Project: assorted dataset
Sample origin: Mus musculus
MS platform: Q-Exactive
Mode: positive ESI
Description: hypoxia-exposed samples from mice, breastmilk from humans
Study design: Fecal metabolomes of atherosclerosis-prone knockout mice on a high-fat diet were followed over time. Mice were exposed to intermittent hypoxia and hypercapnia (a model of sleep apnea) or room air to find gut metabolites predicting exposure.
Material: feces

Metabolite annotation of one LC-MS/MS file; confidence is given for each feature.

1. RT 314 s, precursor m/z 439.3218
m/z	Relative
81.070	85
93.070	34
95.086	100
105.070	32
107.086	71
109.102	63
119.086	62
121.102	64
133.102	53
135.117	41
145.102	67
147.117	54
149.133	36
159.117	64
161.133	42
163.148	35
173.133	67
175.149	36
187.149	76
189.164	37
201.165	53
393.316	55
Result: The ion is C29H43O3+. Confidence 0.98.
Fragment ions: 393.316 = C28H41O+ (loss of CH2O2); 201.165 = C15H21+; 189.164 = C14H21+; 187.149 = C14H19+; 175.149 = C13H19+; 173.133 = C13H17+; 163.148 = C12H19+; 161.133 = C12H17+; 159.117 = C12H15+; 149.133 = C11H17+; 147.117 = C11H15+; 145.102 = C11H13+; 135.117 = C10H15+; 133.102 = C10H13+; 119.086 = C9H11+; 109.102 = C8H13+; 107.086 = C8H11+; 105.070 = C8H9+; 95.086 = C7H11+; 93.070 = C7H9+; 81.070 = C6H9+

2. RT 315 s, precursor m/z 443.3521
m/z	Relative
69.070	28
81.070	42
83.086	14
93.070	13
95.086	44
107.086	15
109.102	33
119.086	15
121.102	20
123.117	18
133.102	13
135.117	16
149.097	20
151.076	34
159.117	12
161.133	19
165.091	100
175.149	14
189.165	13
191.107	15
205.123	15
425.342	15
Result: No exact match. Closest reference: 24(S)-hydroxycholesterol, CC(C)C(O)CCC(C)C1CCC2C3CC=C4CC(O)CCC4(C)C3CCC12C ([M+H-H2O]+ 385.3465), shifted by +58.0055 (+C2H2O2). That gives C29H47O3+. The link is tentative.
Fragment ions: 425.342 = C29H45O2+ (loss of H2O); 205.123 = C13H17O2+; 191.107 = C12H15O2+; 189.165 = C14H21+; 175.149 = C13H19+; 165.091 = C10H13O2+; 161.133 = C12H17+; 159.117 = C12H15+; 151.076 = C9H11O2+; 135.117 = C10H15+; 133.102 = C10H13+; 123.117 = C9H15+; 119.086 = C9H11+; 109.102 = C8H13+; 107.086 = C8H11+; 95.086 = C7H11+; 93.070 = C7H9+; 83.086 = C6H11+; 81.070 = C6H9+; 69.070 = C5H9+

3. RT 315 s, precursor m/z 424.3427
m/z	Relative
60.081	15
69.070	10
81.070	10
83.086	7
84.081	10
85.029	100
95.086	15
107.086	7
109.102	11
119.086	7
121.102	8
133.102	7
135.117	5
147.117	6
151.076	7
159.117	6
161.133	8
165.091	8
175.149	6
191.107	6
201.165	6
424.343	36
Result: The ion is C25H46NO4+. Class: Fatty Acyls. Confidence 1.00.
Fragment ions: 424.343 = C25H46NO4+ precursor; 201.165 = C15H21+; 191.107 = C12H15O2+; 175.149 = C13H19+; 165.091 = C10H13O2+; 161.133 = C12H17+; 159.117 = C12H15+; 151.076 = C9H11O2+; 147.117 = C11H15+; 135.117 = C10H15+; 133.102 = C10H13+; 119.086 = C9H11+; 109.102 = C8H13+; 107.086 = C8H11+; 95.086 = C7H11+; 85.029 = C4H5O2+; 84.081 = C5H10N+; 83.086 = C6H11+; 81.070 = C6H9+; 69.070 = C5H9+; 60.081 = C3H10N+
